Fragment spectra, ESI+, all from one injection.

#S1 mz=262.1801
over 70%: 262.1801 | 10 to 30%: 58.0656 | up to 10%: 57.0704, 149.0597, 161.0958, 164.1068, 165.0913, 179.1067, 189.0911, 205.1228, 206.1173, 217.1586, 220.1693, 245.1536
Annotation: Composition C16H24NO2+; not identified further. Estimated probability 1.00. Retention 11.8 min.
Assigned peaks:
m/z 262.1801 C16H24NO2+ precursor
m/z 245.1536 C16H21O2+ (loss of NH3)
m/z 220.1693 C14H22NO+ (loss of C2H2O)
m/z 217.1586 C15H21O+ (loss of CH3NO)
m/z 206.1173 C12H16NO2+ (loss of C4H8)
m/z 205.1228 C13H17O2+ (loss of C3H7N)
m/z 189.0911 C12H13O2+ (loss of C4H11N)
m/z 179.1067 C11H15O2+ (loss of C5H9N)
m/z 165.0913 C10H13O2+ (loss of C6H11N)
m/z 164.1068 C10H14NO+ (loss of C6H10O)
m/z 161.0958 C11H13O+
m/z 149.0597 C9H9O2+
m/z 58.0656 C3H8N+
m/z 57.0704 C4H9+

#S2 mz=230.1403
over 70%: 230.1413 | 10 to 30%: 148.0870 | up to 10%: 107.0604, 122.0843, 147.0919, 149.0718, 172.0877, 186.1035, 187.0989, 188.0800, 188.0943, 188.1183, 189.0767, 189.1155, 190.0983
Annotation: Ion C12H16N5+, likely [M+H]+ of C12H15N5; structure open. Estimated probability 0.90. Retention 11.7 min.
Assigned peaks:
m/z 230.1413 C12H16N5+ precursor
m/z 188.1183 C11H14N3+ (loss of CH2N2)
m/z 187.0989 C10H11N4+ (loss of C2H5N)
m/z 186.1035 C11H12N3+ (loss of CH4N2)
m/z 172.0877 C10H10N3+ (loss of C2H6N2)
m/z 148.0870 C8H10N3+ (loss of C4H6N2)
m/z 147.0919 C9H11N2+ (loss of C3H5N3)
m/z 107.0604 C6H7N2+
Chance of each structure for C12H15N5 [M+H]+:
Cc1cc(Nc2cc(C)nc(C)n2)nc(C)n1, p=0.32
not listed, p=0.68

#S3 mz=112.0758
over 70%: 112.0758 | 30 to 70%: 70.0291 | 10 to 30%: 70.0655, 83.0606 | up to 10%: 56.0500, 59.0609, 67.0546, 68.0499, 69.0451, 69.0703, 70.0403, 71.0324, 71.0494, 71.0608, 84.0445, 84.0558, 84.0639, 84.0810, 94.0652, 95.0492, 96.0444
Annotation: Ion C6H10NO+, likely [M+H]+ of C6H9NO; structure open. Estimated probability 0.96. Retention 11.7 min.
Assigned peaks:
m/z 112.0758 C6H10NO+ precursor
m/z 96.0444 C5H6NO+ (loss of CH4)
m/z 95.0492 C6H7O+ (loss of NH3)
m/z 94.0652 C6H8N+ (loss of H2O)
m/z 84.0810 C5H10N+ (loss of CO)
m/z 84.0445 C4H6NO+ (loss of C2H4)
m/z 71.0494 C4H7O+ (loss of C2H3N)
m/z 70.0655 C4H8N+ (loss of C2H2O)
m/z 70.0291 C3H4NO+ (loss of C3H6)
m/z 69.0703 C5H9+ (loss of HNCO)
m/z 68.0499 C4H6N+ (loss of C2H4O)
m/z 67.0546 C5H7+ (loss of CH3NO)
m/z 56.0500 C3H6N+ (loss of C3H4O)
Chance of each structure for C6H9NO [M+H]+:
N-Vinyl-2-pyrrolidone, C=CN1CCCC1=O, p=0.08
2-methyl-3,5-dihydro-2H-pyridin-4-one, CC1CC(=O)CC=N1, p=0.05
Cc1nc(C)c(C)o1, p=0.04
4-[(E)-prop-1-enyl]azetidin-2-one, CC=CC1CC(=O)N1, p=0.03
not listed, p=0.80

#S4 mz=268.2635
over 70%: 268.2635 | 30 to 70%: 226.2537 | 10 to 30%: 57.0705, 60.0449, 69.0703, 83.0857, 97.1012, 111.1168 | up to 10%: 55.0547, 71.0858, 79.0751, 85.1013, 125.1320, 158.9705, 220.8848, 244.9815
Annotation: Composition C17H34NO+; not identified further. Estimated probability 1.00. Retention 11.9 min.
Assigned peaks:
m/z 268.2635 C17H34NO+ precursor
m/z 226.2537 C15H32N+ (loss of C2H2O)
m/z 125.1320 C9H17+
m/z 111.1168 C8H15+
m/z 97.1012 C7H13+
m/z 85.1013 C6H13+
m/z 83.0857 C6H11+
m/z 71.0858 C5H11+
m/z 69.0703 C5H9+
m/z 60.0449 C2H6NO+
m/z 57.0705 C4H9+
m/z 55.0547 C4H7+

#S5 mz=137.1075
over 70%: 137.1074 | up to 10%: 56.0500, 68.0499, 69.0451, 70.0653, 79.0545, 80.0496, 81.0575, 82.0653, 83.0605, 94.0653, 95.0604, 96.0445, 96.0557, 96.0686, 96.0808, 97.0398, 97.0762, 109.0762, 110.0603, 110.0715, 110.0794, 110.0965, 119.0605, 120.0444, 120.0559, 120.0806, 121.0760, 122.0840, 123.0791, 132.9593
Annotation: Composition C8H13N2+; not identified further. Estimated probability 0.98. Retention 11.8 min.
Assigned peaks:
m/z 137.1074 C8H13N2+ precursor
m/z 122.0840 C7H10N2+•
m/z 121.0760 C7H9N2+ (loss of CH4)
m/z 120.0806 C8H10N+ (loss of NH3)
m/z 110.0965 C7H12N+ (loss of HCN)
m/z 109.0762 C6H9N2+ (loss of C2H4)
m/z 97.0762 C5H9N2+ (loss of C3H4)
m/z 96.0808 C6H10N+ (loss of C2H3N)
m/z 95.0604 C5H7N2+ (loss of C3H6)
m/z 94.0653 C6H8N+ (loss of C2H5N)
m/z 83.0605 C4H7N2+ (loss of C4H6)
m/z 82.0653 C5H8N+ (loss of C3H5N)
m/z 80.0496 C5H6N+ (loss of C3H7N)
m/z 79.0545 C6H7+ (loss of C2H6N2)
m/z 70.0653 C4H8N+ (loss of C4H5N)
m/z 69.0451 C3H5N2+ (loss of C5H8)
m/z 68.0499 C4H6N+ (loss of C4H7N)
m/z 56.0500 C3H6N+ (loss of C5H7N)

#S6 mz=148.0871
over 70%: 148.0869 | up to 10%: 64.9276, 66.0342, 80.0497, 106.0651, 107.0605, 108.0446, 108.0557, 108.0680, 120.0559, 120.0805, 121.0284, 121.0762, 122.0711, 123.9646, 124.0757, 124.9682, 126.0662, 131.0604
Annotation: Tentative composition C8H10N3+. May be an in-source fragment. Estimated probability 0.85. Retention 11.7 min.
Assigned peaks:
m/z 148.0869 C8H10N3+ precursor
m/z 131.0604 C8H7N2+ (loss of NH3)
m/z 122.0711 C6H8N3+ (loss of C2H2)
m/z 121.0762 C7H9N2+ (loss of HCN)
m/z 120.0559 C6H6N3+ (loss of C2H4)
m/z 108.0680 C6H8N2+•
m/z 108.0557 C5H6N3+ (loss of C3H4)
m/z 107.0605 C6H7N2+ (loss of C2H3N)
m/z 106.0651 C7H8N+ (loss of CH2N2)
m/z 80.0497 C5H6N+ (loss of C3H4N2)
m/z 66.0342 C4H4N+ (loss of C4H6N2)

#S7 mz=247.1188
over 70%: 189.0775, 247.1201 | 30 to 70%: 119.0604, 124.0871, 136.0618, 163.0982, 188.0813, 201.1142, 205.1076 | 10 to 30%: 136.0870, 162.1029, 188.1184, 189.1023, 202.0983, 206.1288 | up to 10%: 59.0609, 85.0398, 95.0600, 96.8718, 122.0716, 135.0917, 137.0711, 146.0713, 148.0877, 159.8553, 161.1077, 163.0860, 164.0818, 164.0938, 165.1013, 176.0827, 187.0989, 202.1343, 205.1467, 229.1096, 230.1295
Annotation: Composition C12H15N4O2+; not identified further. Estimated probability 0.93. Retention 11.7 min.
Assigned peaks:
m/z 247.1201 C12H15N4O2+ precursor
m/z 229.1096 C12H13N4O+ (loss of H2O)
m/z 205.1076 C10H13N4O+ (loss of C2H2O)
m/z 202.0983 C11H12N3O+ (loss of CH3NO)
m/z 201.1142 C11H13N4+ (loss of CH2O2)
m/z 189.1023 C11H13N2O+ (loss of CH2N2O)
m/z 189.0775 C9H9N4O+ (loss of C3H6O)
m/z 188.1184 C11H14N3+ (loss of CHNO2)
m/z 188.0813 C10H10N3O+ (loss of C2H5NO)
m/z 187.0989 C10H11N4+ (loss of C2H4O2)
m/z 176.0827 C9H10N3O+ (loss of C3H5NO)
m/z 164.0818 C8H10N3O+ (loss of C4H5NO)
m/z 163.0982 C8H11N4+ (loss of C4H4O2)
m/z 163.0860 C9H11N2O+ (loss of C3H4N2O)
m/z 162.1029 C9H12N3+ (loss of C3H3NO2)
m/z 161.1077 C10H13N2+ (loss of C2H2N2O2)
m/z 148.0877 C8H10N3+ (loss of C4H5NO2)
m/z 146.0713 C8H8N3+
m/z 137.0711 C7H9N2O+
m/z 136.0870 C7H10N3+
m/z 135.0917 C8H11N2+
m/z 124.0871 C6H10N3+
m/z 122.0716 C6H8N3+
m/z 119.0604 C7H7N2+
m/z 95.0600 C5H7N2+
m/z 85.0398 C3H5N2O+
m/z 59.0609 C2H7N2+

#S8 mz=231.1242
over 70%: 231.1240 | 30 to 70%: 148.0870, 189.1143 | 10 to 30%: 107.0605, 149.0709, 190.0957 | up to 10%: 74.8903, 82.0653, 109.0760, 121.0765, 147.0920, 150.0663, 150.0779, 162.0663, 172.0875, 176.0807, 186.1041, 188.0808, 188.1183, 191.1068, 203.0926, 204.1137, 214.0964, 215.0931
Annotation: Composition C12H15N4O+; not identified further. Estimated probability 1.00. Retention 11.7 min.
Assigned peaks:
m/z 231.1240 C12H15N4O+ precursor
m/z 215.0931 C11H11N4O+ (loss of CH4)
m/z 204.1137 C11H14N3O+ (loss of HCN)
m/z 203.0926 C10H11N4O+ (loss of C2H4)
m/z 189.1143 C10H13N4+ (loss of C2H2O)
m/z 188.1183 C11H14N3+ (loss of HNCO)
m/z 172.0875 C10H10N3+ (loss of C2H5NO)
m/z 162.0663 C8H8N3O+ (loss of C4H7N)
m/z 150.0779 C8H10N2O+•
m/z 150.0663 C7H8N3O+ (loss of C5H7N)
m/z 149.0709 C8H9N2O+ (loss of C4H6N2)
m/z 148.0870 C8H10N3+ (loss of C4H5NO)
m/z 147.0920 C9H11N2+ (loss of C3H4N2O)
m/z 121.0765 C7H9N2+
m/z 109.0760 C6H9N2+
m/z 107.0605 C6H7N2+
m/z 82.0653 C5H8N+

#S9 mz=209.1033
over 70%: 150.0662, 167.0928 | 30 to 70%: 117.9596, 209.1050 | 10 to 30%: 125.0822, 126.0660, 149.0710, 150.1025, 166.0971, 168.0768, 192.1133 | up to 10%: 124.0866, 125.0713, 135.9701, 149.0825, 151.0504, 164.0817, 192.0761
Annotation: Composition C9H13N4O2+; not identified further. Estimated probability 0.99. Retention 11.7 min.
Assigned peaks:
m/z 209.1050 C9H13N4O2+ precursor
m/z 192.0761 C9H10N3O2+ (loss of NH3)
m/z 168.0768 C7H10N3O2+ (loss of C2H3N)
m/z 167.0928 C7H11N4O+ (loss of C2H2O)
m/z 166.0971 C8H12N3O+ (loss of HNCO)
m/z 164.0817 C8H10N3O+ (loss of CH3NO)
m/z 151.0504 C7H7N2O2+ (loss of C2H6N2)
m/z 150.1025 C8H12N3+ (loss of CHNO2)
m/z 150.0662 C7H8N3O+ (loss of C2H5NO)
m/z 149.0825 C7H9N4+ (loss of C2H4O2)
m/z 149.0710 C8H9N2O+ (loss of CH4N2O)
m/z 126.0660 C5H8N3O+ (loss of C4H5NO)
m/z 125.0822 C5H9N4+ (loss of C4H4O2)
m/z 125.0713 C6H9N2O+ (loss of C3H4N2O)
m/z 124.0866 C6H10N3+ (loss of C3H3NO2)
Chance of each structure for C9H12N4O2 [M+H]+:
N-(2-acetamido-6-methylpyrimidin-4-yl)acetamide, CC(=O)Nc1cc(C)nc(NC(C)=O)n1, p=0.10
not listed, p=0.90

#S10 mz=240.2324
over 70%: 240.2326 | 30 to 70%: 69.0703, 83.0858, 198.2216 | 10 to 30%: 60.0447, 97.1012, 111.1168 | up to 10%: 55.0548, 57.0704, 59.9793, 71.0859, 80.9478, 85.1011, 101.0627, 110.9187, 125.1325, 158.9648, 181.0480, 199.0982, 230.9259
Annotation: Composition C15H30NO+; not identified further. Estimated probability 1.00. Retention 11.9 min.
Assigned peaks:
m/z 240.2326 C15H30NO+ precursor
m/z 198.2216 C13H28N+ (loss of C2H2O)
m/z 125.1325 C9H17+
m/z 111.1168 C8H15+
m/z 97.1012 C7H13+
m/z 85.1011 C6H13+
m/z 83.0858 C6H11+
m/z 71.0859 C5H11+
m/z 69.0703 C5H9+
m/z 60.0447 C2H6NO+
m/z 57.0704 C4H9+
m/z 55.0548 C4H7+

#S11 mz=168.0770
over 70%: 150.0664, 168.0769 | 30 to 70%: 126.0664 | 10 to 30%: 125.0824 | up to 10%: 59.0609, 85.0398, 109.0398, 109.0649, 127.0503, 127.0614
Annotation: Composition C7H10N3O2+; not identified further. Estimated probability 1.00. Retention 11.7 min.
Assigned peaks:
m/z 168.0769 C7H10N3O2+ precursor
m/z 150.0664 C7H8N3O+ (loss of H2O)
m/z 127.0503 C5H7N2O2+ (loss of C2H3N)
m/z 126.0664 C5H8N3O+ (loss of C2H2O)
m/z 109.0398 C5H5N2O+ (loss of C2H5NO)
m/z 85.0398 C3H5N2O+ (loss of C4H5NO)
m/z 59.0609 C2H7N2+

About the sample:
Mass spectrometer: Q Exactive
Run type: standard
Material: Sigma chemical standard mixture
Method: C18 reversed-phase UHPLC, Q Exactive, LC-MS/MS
Project: ONR - Primary - Standards
